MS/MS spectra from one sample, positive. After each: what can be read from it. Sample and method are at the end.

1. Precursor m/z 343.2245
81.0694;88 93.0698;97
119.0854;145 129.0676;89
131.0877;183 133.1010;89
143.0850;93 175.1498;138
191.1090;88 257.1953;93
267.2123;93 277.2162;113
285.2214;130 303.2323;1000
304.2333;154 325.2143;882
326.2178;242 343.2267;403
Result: Likely formula C20H32O3 ([M+Na]+, ion C20H32NaO3+). Confidence 0.93. RT = 8.4 min.
Assigned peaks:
- 343.2267 C20H32NaO3+ (precursor)
- 325.2143 C20H30NaO2+ (H2O lost)
- 303.2323 C20H31O2+ (HNaO lost)
- 285.2214 C20H29O+ (H3NaO2 lost)
- 277.2162 C18H29O2+ (C2H3NaO lost)
- 143.0850 C11H11+
- 133.1010 C10H13+
- 119.0854 C9H11+
- 93.0698 C7H9+
- 81.0694 C6H9+

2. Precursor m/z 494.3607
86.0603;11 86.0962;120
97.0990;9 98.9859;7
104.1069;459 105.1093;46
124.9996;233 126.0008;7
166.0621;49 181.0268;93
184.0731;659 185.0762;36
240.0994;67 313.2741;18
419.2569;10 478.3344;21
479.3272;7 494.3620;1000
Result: Likely formula C25H52NO6P ([M+H]+, ion C25H53NO6P+). Confidence 0.99. RT = 8.4 min.
Assigned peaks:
- 494.3620 C25H53NO6P+ (precursor)
- 240.0994 C8H19NO5P+
- 184.0731 C5H15NO4P+
- 181.0268 C5H10O5P+
- 166.0621 C5H13NO3P+
- 124.9996 C2H6O4P+
- 104.1069 C5H14NO+
- 86.0962 C5H12N+

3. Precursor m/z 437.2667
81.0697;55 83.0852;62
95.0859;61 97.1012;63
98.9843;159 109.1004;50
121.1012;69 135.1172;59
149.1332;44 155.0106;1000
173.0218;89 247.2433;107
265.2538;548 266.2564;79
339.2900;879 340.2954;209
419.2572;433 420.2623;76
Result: Likely formula C21H41O7P ([M+H]+, ion C21H42O7P+). Likely class: Glycerophospholipids. Confidence 0.98. RT = 8.8 min.
Assigned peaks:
- 419.2572 C21H40O6P+ (H2O lost)
- 339.2900 C21H39O3+ (H3PO4 lost)
- 173.0218 C3H10O6P+
- 155.0106 C3H8O5P+
- 149.1332 C11H17+
- 135.1172 C10H15+
- 121.1012 C9H13+
- 109.1004 C8H13+
- 98.9843 H4O4P+
- 97.1012 C7H13+
- 95.0859 C7H11+
- 83.0852 C6H11+
- 81.0697 C6H9+

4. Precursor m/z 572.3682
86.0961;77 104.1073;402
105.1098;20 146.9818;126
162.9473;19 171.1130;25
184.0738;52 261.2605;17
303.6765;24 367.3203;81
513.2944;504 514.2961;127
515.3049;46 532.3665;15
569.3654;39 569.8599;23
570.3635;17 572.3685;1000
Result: Likely formula C28H56NO7P ([M+Na]+, ion C28H56NNaO7P+). Likely class: Glycerophospholipids. Confidence 0.95. RT = 8.9 min.
Assigned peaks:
- 513.2944 C25H47NaO7P+ (C3H9N lost)
- 367.3203 C23H43O3+
- 146.9818 C2H5NaO4P+
- 104.1073 C5H14NO+
- 86.0961 C5H12N+

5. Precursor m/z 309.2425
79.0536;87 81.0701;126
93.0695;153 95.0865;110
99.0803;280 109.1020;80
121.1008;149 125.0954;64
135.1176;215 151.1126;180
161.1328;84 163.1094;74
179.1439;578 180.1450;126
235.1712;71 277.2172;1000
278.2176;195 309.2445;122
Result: Ion formula C19H33O3+; adduct and structure open. Likely class: Fatty Acyls. Confidence 1.00. RT = 9.6 min.
Assigned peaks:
- 309.2445 C19H33O3+ (precursor)
- 277.2172 C18H29O2+ (CH4O lost)
- 179.1439 C12H19O+
- 161.1328 C12H17+
- 151.1126 C10H15O+
- 135.1176 C10H15+
- 125.0954 C8H13O+
- 121.1008 C9H13+
- 109.1020 C8H13+
- 99.0803 C6H11O+
- 95.0865 C7H11+
- 93.0695 C7H9+
- 81.0701 C6H9+
- 79.0536 C6H7+

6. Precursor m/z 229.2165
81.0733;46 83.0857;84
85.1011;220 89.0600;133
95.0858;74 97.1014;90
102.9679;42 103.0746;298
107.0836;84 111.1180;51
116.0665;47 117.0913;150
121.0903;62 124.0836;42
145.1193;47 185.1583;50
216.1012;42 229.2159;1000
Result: Ion formula C14H29O2+; adduct and structure open. Likely class: Fatty Acyls. Confidence 0.99. RT = 9.6 min.
Assigned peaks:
- 229.2159 C14H29O2+ (precursor)
- 117.0913 C6H13O2+
- 103.0746 C5H11O2+
- 97.1014 C7H13+
- 95.0858 C7H11+
- 85.1011 C6H13+
- 83.0857 C6H11+

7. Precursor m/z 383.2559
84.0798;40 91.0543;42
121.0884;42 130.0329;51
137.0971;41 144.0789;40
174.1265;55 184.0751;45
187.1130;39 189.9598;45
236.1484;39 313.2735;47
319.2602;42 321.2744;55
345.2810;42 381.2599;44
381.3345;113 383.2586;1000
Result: No confident match or formula. RT = 9.7 min

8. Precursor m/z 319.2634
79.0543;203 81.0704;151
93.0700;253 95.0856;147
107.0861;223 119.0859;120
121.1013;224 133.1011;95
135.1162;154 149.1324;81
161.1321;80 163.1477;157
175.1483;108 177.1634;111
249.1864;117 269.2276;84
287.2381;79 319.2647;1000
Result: Ion formula C21H35O2+; adduct and structure open. Confidence 1.00. RT = 9.7 min.
Assigned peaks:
- 319.2647 C21H35O2+ (precursor)
- 287.2381 C20H31O+ (CH4O lost)
- 269.2276 C20H29+ (CH6O2 lost)
- 177.1634 C13H21+
- 175.1483 C13H19+
- 163.1477 C12H19+
- 161.1321 C12H17+
- 149.1324 C11H17+
- 135.1162 C10H15+
- 133.1011 C10H13+
- 121.1013 C9H13+
- 119.0859 C9H11+
- 107.0861 C8H11+
- 95.0856 C7H11+
- 93.0700 C7H9+
- 81.0704 C6H9+
- 79.0543 C6H7+

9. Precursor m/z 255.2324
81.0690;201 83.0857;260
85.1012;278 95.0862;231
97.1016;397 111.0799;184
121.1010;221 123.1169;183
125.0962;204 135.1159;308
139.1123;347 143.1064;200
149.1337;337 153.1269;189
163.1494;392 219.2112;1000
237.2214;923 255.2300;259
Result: Ion formula C16H31O2+; adduct and structure open. Confidence 1.00. RT = 9.8 min.
Assigned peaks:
- 255.2300 C16H31O2+ (precursor)
- 237.2214 C16H29O+ (H2O lost)
- 219.2112 C16H27+ (2 H2O lost)
- 153.1269 C10H17O+
- 143.1064 C8H15O2+
- 139.1123 C9H15O+
- 135.1159 C10H15+
- 125.0962 C8H13O+
- 123.1169 C9H15+
- 121.1010 C9H13+
- 111.0799 C7H11O+
- 97.1016 C7H13+
- 95.0862 C7H11+
- 85.1012 C6H13+
- 83.0857 C6H11+
- 81.0690 C6H9+

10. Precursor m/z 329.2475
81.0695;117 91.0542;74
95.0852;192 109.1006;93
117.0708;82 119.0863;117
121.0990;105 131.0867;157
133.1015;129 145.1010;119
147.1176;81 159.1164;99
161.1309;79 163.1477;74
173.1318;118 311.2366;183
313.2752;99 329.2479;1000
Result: Ion formula C22H33O2+; adduct and structure open. Confidence 1.00. RT = 9.9 min.
Assigned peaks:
- 329.2479 C22H33O2+ (precursor)
- 311.2366 C22H31O+ (H2O lost)
- 173.1318 C13H17+
- 163.1477 C12H19+
- 159.1164 C12H15+
- 147.1176 C11H15+
- 145.1010 C11H13+
- 133.1015 C10H13+
- 119.0863 C9H11+
- 117.0708 C9H9+
- 109.1006 C8H13+
- 95.0852 C7H11+
- 91.0542 C7H7+
- 81.0695 C6H9+

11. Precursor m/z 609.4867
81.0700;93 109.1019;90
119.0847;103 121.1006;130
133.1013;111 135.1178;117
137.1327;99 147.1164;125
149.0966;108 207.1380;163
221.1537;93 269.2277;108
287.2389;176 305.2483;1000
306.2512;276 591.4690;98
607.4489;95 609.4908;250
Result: Ion formula C40H65O4+; adduct and structure open. Likely class: Fatty Acyls. Confidence 1.00. RT = 10.0 min.
Assigned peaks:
- 609.4908 C40H65O4+ (precursor)
- 305.2483 C20H33O2+
- 221.1537 C14H21O2+
- 207.1380 C13H19O2+
- 149.0966 C10H13O+
- 147.1164 C11H15+
- 137.1327 C10H17+
- 135.1178 C10H15+
- 133.1013 C10H13+
- 121.1006 C9H13+
- 119.0847 C9H11+
- 109.1019 C8H13+
- 81.0700 C6H9+

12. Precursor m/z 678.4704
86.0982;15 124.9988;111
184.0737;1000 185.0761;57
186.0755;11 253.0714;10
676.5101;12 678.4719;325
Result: Ion formula C35H69NO9P+; adduct and structure open. Likely class: Glycerophospholipids. Confidence 0.98. RT = 10.2 min.
Assigned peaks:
- 678.4719 C35H69NO9P+ (precursor)
- 184.0737 C5H15NO4P+

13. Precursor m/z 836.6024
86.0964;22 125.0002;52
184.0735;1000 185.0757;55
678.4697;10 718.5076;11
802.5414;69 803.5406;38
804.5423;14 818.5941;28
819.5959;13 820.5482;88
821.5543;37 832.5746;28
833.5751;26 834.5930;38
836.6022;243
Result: No annotation. RT = 10.2 min

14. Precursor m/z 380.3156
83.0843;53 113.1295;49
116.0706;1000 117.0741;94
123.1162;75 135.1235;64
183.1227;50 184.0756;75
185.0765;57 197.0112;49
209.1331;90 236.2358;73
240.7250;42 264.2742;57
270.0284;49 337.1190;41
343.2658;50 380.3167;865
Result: Likely formula C23H41NO3 ([M+H]+, ion C23H42NO3+). Likely class: Carboxylic acids and derivatives. Confidence 0.94. RT = 10.3 min.
Assigned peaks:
- 380.3167 C23H42NO3+ (precursor)
- 209.1331 C16H17+
- 123.1162 C9H15+
- 116.0706 C5H10NO2+

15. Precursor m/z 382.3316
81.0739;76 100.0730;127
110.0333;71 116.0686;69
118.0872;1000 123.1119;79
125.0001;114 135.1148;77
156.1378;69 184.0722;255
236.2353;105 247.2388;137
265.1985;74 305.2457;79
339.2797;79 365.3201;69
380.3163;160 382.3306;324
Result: Likely formula C23H43NO3 ([M+H]+, ion C23H44NO3+). Likely class: Carboxylic acids and derivatives. Confidence 0.91. RT = 10.4 min.
Assigned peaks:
- 382.3306 C23H44NO3+ (precursor)
- 156.1378 C9H18NO+
- 118.0872 C5H12NO2+

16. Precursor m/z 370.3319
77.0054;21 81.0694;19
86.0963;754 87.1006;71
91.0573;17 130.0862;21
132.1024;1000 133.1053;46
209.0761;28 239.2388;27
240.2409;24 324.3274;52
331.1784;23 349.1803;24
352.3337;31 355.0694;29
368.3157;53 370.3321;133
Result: Likely formula C22H43NO3 ([M+H]+, ion C22H44NO3+). Likely class: Carboxylic acids and derivatives. Confidence 0.96. RT = 10.5 min.
Assigned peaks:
- 370.3321 C22H44NO3+ (precursor)
- 324.3274 C21H42NO+ (CH2O2 lost)
- 132.1024 C6H14NO2+
- 86.0963 C5H12N+
Ranked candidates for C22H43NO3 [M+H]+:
- 0.30 Leu-C16:0, CCCCCCCCCCCCCCCC(=O)NC(CC(C)C)C(=O)O
- 0.09 N-Palmitoyl isoleucine, CCCCCCCCCCCCCCCC(=O)NC(C(=O)O)C(C)CC
- 0.61 something else

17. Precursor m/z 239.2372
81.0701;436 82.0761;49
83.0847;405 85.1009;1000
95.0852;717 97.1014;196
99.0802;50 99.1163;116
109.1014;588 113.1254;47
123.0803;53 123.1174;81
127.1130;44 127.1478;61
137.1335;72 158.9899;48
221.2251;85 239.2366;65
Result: Ion formula C16H31O+; adduct and structure open. Likely class: Fatty Acyls. Confidence 1.00. RT = 10.5 min.
Assigned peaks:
- 239.2366 C16H31O+ (precursor)
- 137.1335 C10H17+
- 127.1478 C9H19+
- 123.1174 C9H15+
- 109.1014 C8H13+
- 99.1163 C7H15+
- 99.0802 C6H11O+
- 97.1014 C7H13+
- 95.0852 C7H11+
- 85.1009 C6H13+
- 83.0847 C6H11+
- 81.0701 C6H9+

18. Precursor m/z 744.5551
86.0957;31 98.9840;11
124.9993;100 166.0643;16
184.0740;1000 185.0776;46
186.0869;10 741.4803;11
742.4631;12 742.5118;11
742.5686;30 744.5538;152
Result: Ion formula C41H79NO8P+; adduct and structure open. Likely class: Glycerophospholipids. Confidence 1.00. RT = 11.0 min.
Assigned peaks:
- 744.5538 C41H79NO8P+ (precursor)
- 184.0740 C5H15NO4P+
- 124.9993 C2H6O4P+

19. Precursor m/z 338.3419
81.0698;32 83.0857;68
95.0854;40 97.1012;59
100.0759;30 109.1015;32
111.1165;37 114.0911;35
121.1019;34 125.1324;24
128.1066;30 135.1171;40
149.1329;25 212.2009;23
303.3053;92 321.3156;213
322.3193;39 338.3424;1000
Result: [M+H]+ of FA 22:1 amide, C22H43NO; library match, given at the level the spectrum supports. RT = 11.8 min.
Assigned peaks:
- 338.3424 C22H44NO+ (precursor)
- 321.3156 C22H41O+ (NH3 lost)
- 303.3053 C22H39+ (H2O + NH3 lost)
- 212.2009 C13H26NO+
- 149.1329 C11H17+
- 135.1171 C10H15+
- 128.1066 C7H14NO+
- 125.1324 C9H17+
- 121.1019 C9H13+
- 114.0911 C6H12NO+
- 111.1165 C8H15+
- 109.1015 C8H13+
- 100.0759 C5H10NO+
- 97.1012 C7H13+
- 95.0854 C7H11+
- 83.0857 C6H11+
- 81.0698 C6H9+

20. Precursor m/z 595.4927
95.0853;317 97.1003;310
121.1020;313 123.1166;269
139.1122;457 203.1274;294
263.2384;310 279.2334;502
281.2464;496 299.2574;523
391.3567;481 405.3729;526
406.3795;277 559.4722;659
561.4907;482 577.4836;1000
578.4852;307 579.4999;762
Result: Ion formula C36H67O6+; adduct and structure open. Confidence 0.97. RT = 11.8 min.
Assigned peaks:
- 577.4836 C36H65O5+ (H2O lost)
- 559.4722 C36H63O4+ (2 H2O lost)
- 405.3729 C27H49O2+
- 391.3567 C26H47O2+
- 299.2574 C18H35O3+
- 203.1274 C10H19O4+
- 139.1122 C9H15O+
- 123.1166 C9H15+
- 121.1020 C9H13+
- 97.1003 C7H13+
- 95.0853 C7H11+

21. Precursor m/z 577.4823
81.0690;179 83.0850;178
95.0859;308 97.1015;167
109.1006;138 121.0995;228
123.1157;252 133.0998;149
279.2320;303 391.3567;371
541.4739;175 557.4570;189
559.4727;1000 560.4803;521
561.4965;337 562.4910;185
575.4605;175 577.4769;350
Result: Ion formula C36H65O5+; adduct and structure open. Confidence 0.92. RT = 12.2 min.
Assigned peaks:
- 577.4769 C36H65O5+ (precursor)
- 560.4803 C36H64O4+•
- 559.4727 C36H63O4+ (H2O lost)
- 391.3567 C26H47O2+
- 279.2320 C18H31O2+
- 109.1006 C8H13+
- 97.1015 C7H13+
- 95.0859 C7H11+
- 83.0850 C6H11+
- 81.0690 C6H9+

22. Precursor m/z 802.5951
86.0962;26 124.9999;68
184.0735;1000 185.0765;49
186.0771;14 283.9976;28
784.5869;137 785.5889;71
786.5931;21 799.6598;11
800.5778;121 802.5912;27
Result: [M+H]+ of PC 36:2;O, C44H84NO9P. Confidence 0.91. RT = 13.1 min.
Assigned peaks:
- 802.5912 C44H85NO9P+ (precursor)
- 784.5869 C44H83NO8P+ (H2O lost)
- 184.0735 C5H15NO4P+
- 124.9999 C2H6O4P+

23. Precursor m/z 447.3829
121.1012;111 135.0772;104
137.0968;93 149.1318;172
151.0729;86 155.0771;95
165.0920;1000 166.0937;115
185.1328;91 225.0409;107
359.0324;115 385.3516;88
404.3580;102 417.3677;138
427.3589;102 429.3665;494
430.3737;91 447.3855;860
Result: Ion formula C29H51O3+; adduct and structure open. Likely class: Prenol lipids. Confidence 0.97. RT = 13.1 min.
Assigned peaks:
- 447.3855 C29H51O3+ (precursor)
- 185.1328 C14H17+
- 165.0920 C10H13O2+
- 149.1318 C11H17+
- 137.0968 C9H13O+
- 121.1012 C9H13+
Ranked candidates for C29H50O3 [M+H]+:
- 0.46 Tocopherylquinone, CC1=C(C)C(=O)C(CCC(C)(O)CCCC(C)CCCC(C)CCCC(C)C)=C(C)C1=O
- 0.06 13-hydroxy-alpha-tocopherol, Cc1c(C)c2c(c(C)c1O)CCC(C)(CCCC(C)CCCC(C)CCCC(C)CO)O2
- 0.04 Cc1c(C)c2c(c(C)c1O)CCC(C)(CCCC(C)CC(O)CC(C)CCCC(C)C)O2
- 0.03 Cc1c(C)c2c(c(C)c1O)CCC(C)(CCCC(C)CCCC(C)CCCC(C)(C)O)O2
- 0.03 Cc1c(C)c2c(c(C)c1O)CCC(C)(CCCCCCCCCCCCCCCCO)O2
- 0.38 something else

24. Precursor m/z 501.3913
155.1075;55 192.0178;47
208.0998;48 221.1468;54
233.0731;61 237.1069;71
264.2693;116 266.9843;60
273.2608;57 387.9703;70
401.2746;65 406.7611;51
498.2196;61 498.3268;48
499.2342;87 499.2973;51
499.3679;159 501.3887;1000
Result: Not annotated. RT = 13.3 min

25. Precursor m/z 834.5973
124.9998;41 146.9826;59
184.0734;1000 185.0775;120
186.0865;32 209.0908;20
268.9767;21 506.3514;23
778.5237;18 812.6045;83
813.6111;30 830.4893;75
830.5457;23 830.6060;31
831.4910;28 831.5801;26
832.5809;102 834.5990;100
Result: Ion formula C46H86NNaO8P+; adduct and structure open. Likely class: Glycerophospholipids. This ion alone may not settle the call. Confidence 0.93. RT = 14.4 min.
Assigned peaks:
- 834.5990 C46H86NNaO8P+ (precursor)
- 146.9826 C2H5NaO4P+

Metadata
Organism: Homo sapiens
MS platform: maXis 4G
Preparation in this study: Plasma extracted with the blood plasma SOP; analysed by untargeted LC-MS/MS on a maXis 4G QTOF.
Clinical group: healthy
Material: blood plasma
Title: Nobel twin study blood plasma
